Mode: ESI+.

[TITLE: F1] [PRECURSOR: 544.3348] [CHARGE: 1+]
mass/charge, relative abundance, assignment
67.0542, 3, 
69.0698, 9, C5H9+
81.0698, 6, C6H9+
83.0854, 7, C6H11+
86.0963, 34, C5H12N+
95.0853, 7, C7H11+
97.1010, 5, C7H13+
109.1012, 4, C8H13+
121.1009, 5, C9H13+
135.1166, 4, 
146.9815, 100, C2H5NaO4P+
188.0081, 4, 
317.2083, 4, 
339.2885, 36, C21H39O3+
340.2915, 5, 
485.2627, 56, C23H43NaO7P+
486.2664, 8, 
544.3372, 41, precursor
END
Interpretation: [M+Na]+ of LPC 18:1, C26H52NO7P. Retention 6.5 min.

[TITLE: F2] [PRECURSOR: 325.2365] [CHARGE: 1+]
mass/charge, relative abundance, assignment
62.0602, 45, 
67.0543, 16, C5H7+
69.0698, 11, C5H9+
79.0540, 12, C6H7+
81.0334, 21, C5H5O+
81.0697, 27, C6H9+
83.0854, 21, C6H11+
93.0696, 13, C7H9+
95.0489, 16, C6H7O+
95.0854, 18, C7H11+
107.0852, 11, C8H11+
109.0646, 53, C7H9O+
109.1010, 11, C8H13+
137.0595, 100, C8H9O2+
165.1271, 69, C11H17O+
275.1998, 26, C18H27O2+
307.2265, 91, C19H31O3+
308.2297, 11, 
END
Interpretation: Ion C19H33O4+, likely [M+H]+ of C19H32O4; structure open. Retention 6.5 min.

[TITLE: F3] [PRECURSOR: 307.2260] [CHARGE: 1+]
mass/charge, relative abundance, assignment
55.0544, 6, C4H7+
67.0542, 9, C5H7+
79.0541, 11, C6H7+
81.0333, 22, C5H5O+
81.0697, 19, C6H9+
83.0489, 7, C5H7O+
83.0853, 17, C6H11+
93.0697, 6, C7H9+
95.0489, 23, C6H7O+
95.0853, 6, C7H11+
105.0697, 7, C8H9+
107.0853, 9, C8H11+
109.0646, 61, C7H9O+
137.0594, 100, C8H9O2+
147.1165, 8, C11H15+
165.1270, 59, C11H17O+
275.1999, 17, C18H27O2+
307.2260, 46, precursor
END
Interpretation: The ion is C19H31O3+. Possibly an in-source product of F2. Retention 6.6 min.

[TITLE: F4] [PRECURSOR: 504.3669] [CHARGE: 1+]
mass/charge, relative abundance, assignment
60.0445, 62, C2H6NO+
95.0853, 3, 
187.0750, 32, C12H11O2+
270.2787, 3, 
282.2786, 19, C18H36NO+
300.2889, 20, C18H38NO2+
308.2939, 7, C20H38NO+
318.2994, 100, C18H40NO3+
319.3028, 11, 
END
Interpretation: Tentative composition C30H50NO5+. Retention 6.6 min.

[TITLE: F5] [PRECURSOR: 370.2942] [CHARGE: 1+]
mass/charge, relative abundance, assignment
67.0542, 7, C5H7+
71.0853, 6, C5H11+
79.0541, 7, C6H7+
81.0334, 7, C5H5O+
81.0698, 14, C6H9+
83.0854, 10, C6H11+
95.0490, 12, C6H7O+
95.0853, 8, C7H11+
107.0855, 6, C8H11+
109.0647, 24, C7H9O+
129.0545, 8, C6H9O3+
137.0595, 61, C8H9O2+
147.0650, 9, C6H11O4+
165.1271, 40, C11H17O+
275.1998, 17, C18H27O2+
293.2111, 7, C18H29O3+
307.2262, 100, C19H31O3+
308.2296, 13, 
END
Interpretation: The ion is C21H40NO4+. Retention 6.6 min.

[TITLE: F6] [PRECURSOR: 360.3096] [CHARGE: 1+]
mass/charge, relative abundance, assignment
60.0445, 89, C2H6NO+
67.0542, 10, C5H7+
81.0697, 13, C6H9+
93.0697, 9, C7H9+
95.0853, 16, C7H11+
102.0548, 25, C4H8NO2+
109.1010, 14, C8H13+
121.1012, 9, C9H13+
173.0959, 9, 
264.2682, 64, C18H34N+
265.2498, 22, 
282.2785, 100, C18H36NO+
283.2825, 12, 
300.2885, 17, C18H38NO2+
324.2883, 30, C20H38NO2+
342.2992, 98, C20H40NO3+
343.3027, 15, 
360.3111, 9, precursor
END
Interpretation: [M+H]+ of Cer 20:0;O3, C20H41NO4; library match, given at the level the spectrum supports. Compound class: ceramide. Retention 6.6 min.

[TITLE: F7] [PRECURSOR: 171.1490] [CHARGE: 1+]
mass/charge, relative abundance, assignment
55.0545, 5, C4H7+
57.0701, 4, C4H9+
72.0443, 40, C3H6NO+
83.0854, 11, C6H11+
84.0442, 7, C4H6NO+
89.0707, 64, C3H9N2O+
93.0697, 4, C7H9+
100.1119, 12, C6H14N+
109.1011, 5, C8H13+
111.0440, 5, 
111.0804, 4, C7H11O+
125.0595, 3, 
128.0617, 5, 
130.0496, 10, 
143.0853, 29, 
148.9767, 7, 
153.0907, 5, 
171.1488, 100, precursor
END
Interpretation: Ion C9H19N2O+, likely [M+H]+ of C9H18N2O; structure open. Retention 6.6 min.

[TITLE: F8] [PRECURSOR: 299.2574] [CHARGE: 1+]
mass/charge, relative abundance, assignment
55.0544, 29, C4H7+
57.0701, 27, C4H9+
67.0542, 30, C5H7+
69.0698, 87, C5H9+
71.0855, 25, C5H11+
81.0697, 62, C6H9+
83.0853, 90, C6H11+
95.0854, 61, C7H11+
97.1010, 100, C7H13+
109.1009, 43, C8H13+
111.1166, 37, C8H15+
121.1010, 32, C9H13+
133.1009, 25, C10H13+
135.1166, 28, C10H15+
149.1322, 27, C11H17+
245.2259, 39, C18H29+
263.2366, 43, C18H31O+
281.2473, 27, C18H33O2+
END
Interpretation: The ion is C18H35O3+. Retention 6.6 min.

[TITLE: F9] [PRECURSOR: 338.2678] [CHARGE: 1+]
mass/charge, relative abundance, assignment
67.0542, 7, C5H7+
69.0698, 5, C5H9+
81.0697, 11, C6H9+
83.0854, 7, C6H11+
93.0697, 4, 
95.0489, 6, C6H7O+
95.0853, 7, C7H11+
107.0854, 4, 
109.0646, 21, C7H9O+
109.1010, 4, 
137.0595, 50, C8H9O2+
147.1164, 4, 
165.1271, 26, C11H17O+
226.9506, 5, 
240.9663, 12, 
275.2000, 13, C18H27O2+
293.2105, 100, C18H29O3+
294.2137, 11, 
END
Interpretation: The ion is C20H36NO3+. Retention 6.6 min.

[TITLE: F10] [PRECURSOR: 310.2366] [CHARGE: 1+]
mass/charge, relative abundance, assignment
67.0542, 8, C5H7+
79.0541, 9, C6H7+
81.0333, 10, C5H5O+
81.0697, 14, C6H9+
83.0853, 12, C6H11+
93.0697, 9, C7H9+
95.0489, 15, C6H7O+
95.0854, 7, C7H11+
105.0697, 6, C8H9+
107.0854, 9, C8H11+
109.0646, 46, C7H9O+
137.0594, 84, C8H9O2+
138.0628, 10, 
147.1164, 7, C11H15+
165.1271, 41, C11H17O+
275.1998, 18, C18H27O2+
293.2104, 100, C18H29O3+
294.2138, 10, 
END
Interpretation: The ion is C18H32NO3+. Retention 6.7 min.

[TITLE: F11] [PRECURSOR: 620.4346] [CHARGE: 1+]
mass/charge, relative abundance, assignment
57.0701, 49, C4H9+
87.0439, 19, C4H7O2+
89.0595, 100, C4H9O2+
119.0854, 8, C9H11+
121.0645, 23, C8H9O+
131.0702, 5, C6H11O3+
133.0857, 67, C6H13O3+
147.0802, 13, C10H11O+
149.0958, 5, C10H13O+
165.0907, 17, C10H13O2+
177.1119, 19, C8H17O4+
205.0857, 6, 
233.1894, 29, C16H25O+
277.2155, 37, C18H29O2+
321.2423, 7, C20H33O3+
491.2856, 6, C24H43O10+
603.4092, 15, C32H59O10+
620.4433, 8, 
END
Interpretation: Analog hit: Nonoxynol-9 | CCCCCCCCCc1ccc(OCCOCCOCCOCCOCCOCCOCCOCCOCCO)cc1 | [M+NH4]+ | delta -14.0157 | -CH2. (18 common, 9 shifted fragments) That gives C32H58O10 ([M+NH4]+). Suggests one CH2 fewer (demethylated form or lower homolog). The formula is firmer than the structure. Retention 6.7 min.

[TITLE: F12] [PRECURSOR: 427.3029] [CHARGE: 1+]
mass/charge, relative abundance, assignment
67.0542, 27, C5H7+
69.0335, 80, C4H5O+
69.0698, 20, C5H9+
81.0697, 43, C6H9+
83.0490, 34, C5H7O+
83.0854, 16, C6H11+
85.0283, 14, C4H5O2+
93.0697, 14, C7H9+
95.0854, 45, C7H11+
99.0439, 22, C5H7O2+
109.1010, 26, C8H13+
111.0439, 27, C6H7O2+
121.1009, 14, C9H13+
123.1166, 16, C9H15+
129.0544, 100, C6H9O3+
147.0649, 17, C6H11O4+
263.2365, 16, C18H31O+
409.2953, 27, C24H41O5+
END
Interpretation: The ion is C24H43O6+. Class: Fatty Acyls. Retention 6.8 min.
Ranked candidates: CCCCCC=CCC=CCCCCCCCC(=O)OC(CO)C1OCC(O)C1O as [M+H]+: 0.09 | CCCCCCC(O)CC=CCCCCCCCC(=O)OC(CO)C1OCC(O)C1O as [M+H-H2O]+: 0.04 | none of these: 0.87

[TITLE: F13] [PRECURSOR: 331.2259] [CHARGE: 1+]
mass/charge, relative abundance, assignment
69.0698, 14, C5H9+
81.0697, 22, C6H9+
93.0697, 14, C7H9+
95.0489, 42, C6H7O+
95.0853, 27, C7H11+
107.0853, 24, C8H11+
109.1010, 100, C8H13+
121.1009, 31, C9H13+
123.0437, 39, C7H7O2+
135.1165, 41, C10H15+
141.0543, 37, C7H9O3+
189.1634, 21, C14H21+
191.1790, 38, C14H23+
221.1157, 18, 
231.1374, 14, C15H19O2+
295.2047, 29, C21H27O+
313.2152, 46, C21H29O2+
331.2262, 48, precursor
END
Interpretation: Ion C21H31O3+, likely [M+H]+ of C21H30O3; structure open. Class: Prenol lipids. Retention 6.8 min.

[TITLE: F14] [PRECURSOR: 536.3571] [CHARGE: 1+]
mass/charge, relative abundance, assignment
75.0439, 8, C3H7O2+
117.0907, 7, C6H13O2+
135.0801, 74, C9H11O+
136.0835, 4, 
173.0957, 18, C12H13O+
191.1061, 4, C12H15O2+
209.1167, 100, C12H17O3+
210.1201, 7, 
251.1635, 64, C15H23O3+
252.1669, 5, 
253.1426, 4, 
309.2050, 14, C18H29O4+
END
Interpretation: Ion C30H50NO7+, likely [M+NH4]+ of C30H46O7; structure open. Class: Benzene and substituted derivatives. Retention 6.8 min.

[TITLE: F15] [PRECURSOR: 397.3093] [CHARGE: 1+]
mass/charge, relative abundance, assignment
69.0698, 23, C5H9+
81.0697, 11, C6H9+
95.0853, 8, C7H11+
105.0697, 11, C8H9+
109.1010, 10, C8H13+
119.0853, 31, C9H11+
121.1010, 8, C9H13+
147.1165, 16, C11H15+
157.1009, 9, C12H13+
159.1165, 12, C12H15+
161.1321, 11, C12H17+
171.1164, 7, C13H15+
215.1790, 14, C16H23+
253.1945, 100, C19H25+
254.1979, 13, 
283.2416, 12, C21H31+
379.2994, 10, C27H39O+
397.3097, 46, precursor
END
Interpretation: The ion is C27H41O2+. Retention 6.8 min.

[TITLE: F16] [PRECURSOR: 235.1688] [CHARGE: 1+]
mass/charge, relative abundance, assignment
57.0700, 12, C4H9+
95.0853, 2, C7H11+
147.1166, 1, C11H15+
157.1009, 1, C12H13+
159.1165, 2, C12H15+
161.0956, 2, C11H13O+
163.1477, 3, C12H19+
175.0751, 3, 
175.1112, 2, C12H15O+
179.1062, 18, C11H15O2+
180.1096, 1, 
185.0595, 2, 
189.0905, 4, 
189.1269, 2, C13H17O+
191.0698, 6, 
203.1063, 1, 
217.0853, 10, 
235.1686, 100, precursor
END
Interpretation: Ion C15H23O2+, likely [M+H]+ of C15H22O2; structure open. Retention 6.8 min.
Ranked candidates for C15H22O2 [M+H]+: 3,5-Ditert-butyl-4-hydroxybenzaldehyde, CC(C)(C)c1cc(C=O)cc(C(C)(C)C)c1O: 0.38 | 3,5-Di-tert-butylsalicylaldehyde, CC(C)(C)c1cc(C=O)c(O)c(C(C)(C)C)c1: 0.19 | 3,5-Di-tert-butylbenzoic acid, CC(C)(C)c1cc(C(=O)O)cc(C(C)(C)C)c1: 0.04 | none of these: 0.39

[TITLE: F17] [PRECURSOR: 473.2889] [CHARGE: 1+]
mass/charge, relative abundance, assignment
69.0698, 37, C5H9+
83.0854, 21, C6H11+
93.0697, 17, C7H9+
95.0854, 20, C7H11+
107.0853, 20, C8H11+
111.0438, 14, C6H7O2+
119.0853, 16, C9H11+
121.1010, 17, C9H13+
123.1166, 15, C9H15+
133.1009, 15, C10H13+
135.1166, 14, C10H15+
137.0595, 16, C8H9O2+
147.1165, 32, C11H15+
161.1321, 14, C12H17+
251.0909, 100, C13H15O5+
437.2679, 14, C28H37O4+
455.2774, 21, C28H39O5+
473.2876, 59, precursor
END
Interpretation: The ion is C28H41O6+. Retention 6.9 min.

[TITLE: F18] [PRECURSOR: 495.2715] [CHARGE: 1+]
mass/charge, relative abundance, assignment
89.0595, 3, 
135.0803, 4, C9H11O+
171.0413, 19, C9H8NaO2+
187.0752, 5, C12H11O2+
329.2079, 7, C19H30NaO3+
347.2185, 100, C19H32NaO4+
348.2224, 11, 
477.2609, 6, C28H38NaO5+
495.2694, 56, precursor
END
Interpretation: The ion is C28H40NaO6+. Another ion of the same compound would help confirm this. Retention 6.9 min.

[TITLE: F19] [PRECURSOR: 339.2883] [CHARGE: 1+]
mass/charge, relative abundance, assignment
55.0545, 15, C4H7+
57.0337, 16, C3H5O+
57.0701, 16, C4H9+
67.0542, 17, C5H7+
69.0698, 35, C5H9+
71.0854, 10, C5H11+
81.0698, 25, C6H9+
83.0854, 32, C6H11+
93.0697, 10, C7H9+
95.0854, 29, C7H11+
97.1010, 25, C7H13+
107.0853, 10, C8H11+
109.1010, 15, C8H13+
111.1165, 8, C8H15+
121.1009, 16, C9H13+
135.1165, 15, C10H15+
265.2523, 8, C18H33O+
339.2884, 100, precursor
END
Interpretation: The ion is C21H39O3+. Class: Glycerolipids. Retention 6.9 min.

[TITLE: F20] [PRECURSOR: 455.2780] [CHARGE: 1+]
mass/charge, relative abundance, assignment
57.0700, 16, C4H9+
69.0698, 40, C5H9+
81.0697, 27, C6H9+
83.0853, 23, C6H11+
95.0853, 19, C7H11+
99.0801, 16, C6H11O+
107.0853, 26, C8H11+
109.1010, 18, C8H13+
111.0803, 20, C7H11O+
121.1008, 21, C9H13+
123.1166, 18, C9H15+
137.0595, 18, C8H9O2+
139.0751, 18, C8H11O2+
149.0595, 44, C9H9O2+
163.1476, 19, C12H19+
238.1436, 24, 
271.1688, 100, C18H23O2+
382.2209, 22, 
END
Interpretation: Tentative composition C28H39O5+. Retention 7.0 min.

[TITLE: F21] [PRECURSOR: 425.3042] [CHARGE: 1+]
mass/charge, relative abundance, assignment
57.0700, 16, C4H9+
69.0698, 59, C5H9+
71.0491, 15, C4H7O+
71.0855, 20, C5H11+
81.0697, 48, C6H9+
83.0853, 31, C6H11+
93.0697, 18, C7H9+
95.0854, 39, C7H11+
107.0854, 26, C8H11+
109.1010, 18, C8H13+
121.1009, 19, C9H13+
123.1165, 26, C9H15+
173.0958, 34, C12H13O+
220.1690, 14, 
281.1534, 16, C19H21O2+
283.1683, 21, C19H23O2+
407.2933, 62, C28H39O2+
425.3044, 100, precursor
END
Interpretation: The ion is C28H41O3+. Retention 7.0 min.

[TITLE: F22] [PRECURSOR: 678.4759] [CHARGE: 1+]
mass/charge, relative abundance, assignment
57.0701, 15, C4H9+
71.0855, 39, C5H11+
85.1010, 22, C6H13+
87.0439, 22, C4H7O2+
89.0595, 100, C4H9O2+
121.0646, 14, C8H9O+
130.0861, 5, 
131.0701, 8, C6H11O3+
133.0857, 66, C6H13O3+
147.0801, 9, C10H11O+
149.0958, 4, C10H13O+
165.0907, 10, C10H13O2+
177.1118, 21, C8H17O4+
247.2052, 21, C17H27O+
291.2312, 26, C19H31O2+
335.2573, 5, C21H35O3+
661.4508, 8, C35H65O11+
678.4803, 6, precursor
END
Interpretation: The ion is C35H68NO11+. Class: Phenol ethers. Retention 7.1 min.

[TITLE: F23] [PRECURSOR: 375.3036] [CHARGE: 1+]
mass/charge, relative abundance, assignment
57.0701, 6, C4H9+
69.0699, 43, C5H9+
81.0697, 3, C6H9+
83.0854, 11, C6H11+
95.0854, 4, C7H11+
109.1010, 3, C8H13+
157.1009, 10, C12H13+
195.1164, 6, C15H15+
197.1321, 3, C15H17+
209.1321, 8, C16H17+
211.1478, 5, C16H19+
221.1321, 3, C17H17+
223.1477, 9, C17H19+
235.1476, 7, C18H19+
249.1633, 31, C19H21+
250.1705, 20, C19H22+•
251.1787, 19, C19H23+
375.3033, 100, precursor
END
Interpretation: The ion is C28H39+. Retention 7.1 min.

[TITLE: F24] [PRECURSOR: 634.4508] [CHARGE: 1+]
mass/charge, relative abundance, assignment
57.0701, 16, C4H9+ from *CCCC
71.0855, 39, C5H11+ from *CCCCC
85.1010, 24, C6H13+ from *CCCCCC
87.0439, 17, C4H7O2+
89.0595, 100, C4H9O2+ from *CCOCCO
121.0646, 17, C8H9O+
131.0701, 6, C6H11O3+
133.0857, 62, C6H13O3+ from *CCOCCOCCO
147.0802, 8, C10H11O+
149.0959, 4, C10H13O+
165.0907, 12, C10H13O2+
177.1120, 18, C8H17O4+ from *CCOCCOCCOCCO
209.1168, 4, C12H17O3+
247.2052, 23, C17H27O+ from *CCOc1ccc(CCCCCCCCC)cc1
291.2313, 27, C19H31O2+ from *CCOCCOc1ccc(CCCCCCCCC)cc1
335.2575, 5, C21H35O3+ from *CCOCCOCCOc1ccc(CCCCCCCCC)cc1
617.4237, 9, C33H61O10+
634.4513, 5, precursor
END
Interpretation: [M+NH4]+ of Nonoxynol-9 (C33H60O10); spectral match. CCCCCCCCCc1ccc(OCCOCCOCCOCCOCCOCCOCCOCCOCCO)cc1 Stereochemistry is not determined. Belongs to Benzenoids / Phenol ethers. Retention 7.1 min.

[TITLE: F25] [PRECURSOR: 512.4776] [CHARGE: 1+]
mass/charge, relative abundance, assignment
113.0958, 4, 
170.1536, 100, C10H20NO+
171.1570, 4, 
326.3044, 6, C20H40NO2+
495.4513, 3, 
512.4775, 90, precursor
END
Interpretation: Tentative composition C30H62N3O3+. Retention 7.1 min.

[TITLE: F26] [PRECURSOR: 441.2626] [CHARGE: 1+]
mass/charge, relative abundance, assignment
69.0699, 19, C5H9+
71.0855, 12, C5H11+
81.0698, 17, C6H9+
89.0596, 15, 
95.0854, 10, C7H11+
109.0646, 11, C7H9O+
121.0646, 14, C8H9O+
133.0858, 9, 
137.0596, 16, C8H9O2+
149.0596, 10, C9H9O2+
165.0909, 10, C10H13O2+
207.0805, 10, C15H11O+
225.0906, 22, C15H13O2+
226.0979, 10, 
405.2407, 40, C27H33O3+
423.2511, 100, C27H35O4+
424.2542, 18, 
441.2588, 11, precursor
END
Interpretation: The ion is C27H37O5+. Retention 7.1 min.

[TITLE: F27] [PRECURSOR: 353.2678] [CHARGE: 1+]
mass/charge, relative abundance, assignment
67.0542, 50, C5H7+
81.0698, 73, C6H9+
93.0697, 31, C7H9+
95.0854, 66, C7H11+
107.0853, 28, C8H11+
109.1010, 43, C8H13+
121.1010, 37, C9H13+
123.1166, 27, C9H15+
131.0853, 17, C10H11+
135.1166, 37, C10H15+
145.1009, 16, C11H13+
149.1322, 30, C11H17+
159.1165, 19, C12H15+
163.1477, 20, C12H19+
173.1321, 20, C13H17+
243.2103, 30, C18H27+
261.2208, 100, C18H29O+
353.2677, 27, precursor
END
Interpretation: [M+H]+ of MG 18:3, C21H36O4. Retention 7.1 min.

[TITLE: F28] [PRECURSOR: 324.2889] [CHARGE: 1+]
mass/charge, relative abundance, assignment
62.0602, 100, C2H8NO+
67.0542, 7, C5H7+
69.0698, 4, C5H9+
81.0698, 10, C6H9+
95.0854, 10, C7H11+
109.1010, 5, C8H13+
306.2784, 4, C20H36NO+
307.2609, 4, 
324.2891, 14, precursor
END
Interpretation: The ion is C20H38NO2+. Class: Organonitrogen compounds. May be an in-source fragment. Retention 7.1 min.

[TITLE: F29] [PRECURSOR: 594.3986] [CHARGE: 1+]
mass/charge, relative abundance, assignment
101.0596, 9, C5H9O2+
101.0960, 6, C6H13O+
119.0701, 6, C5H11O3+
135.0802, 80, C9H11O+
136.0836, 4, 
173.0958, 37, C12H13O+
175.1115, 7, C12H15O+
175.1327, 5, C9H19O3+
191.1064, 9, C12H15O2+
235.1324, 5, C14H19O3+
253.1430, 13, C14H21O4+
309.2054, 100, C18H29O4+
310.2088, 11, 
END
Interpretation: Ion C33H56NO8+, likely [M+NH4]+ of C33H52O8; structure open. Class: Benzene and substituted derivatives. Retention 7.1 min.
Ranked candidates for C33H52O8 [M+NH4]+: CCCCOCCOCC(O)COc1ccc(C(C)(C)c2ccc(OCC(O)COCCOCCCC)cc2)cc1 (in silico): 0.21 | none of these: 0.79

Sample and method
Organism or sample type: Alternaria
MS platform: Q Exactive
Extract: ethyl acetate
Method: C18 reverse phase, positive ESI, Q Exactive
Time: 3 weeks
Material: fungal culture extract
Data set: Chemical and Genetic Fungal Diversity
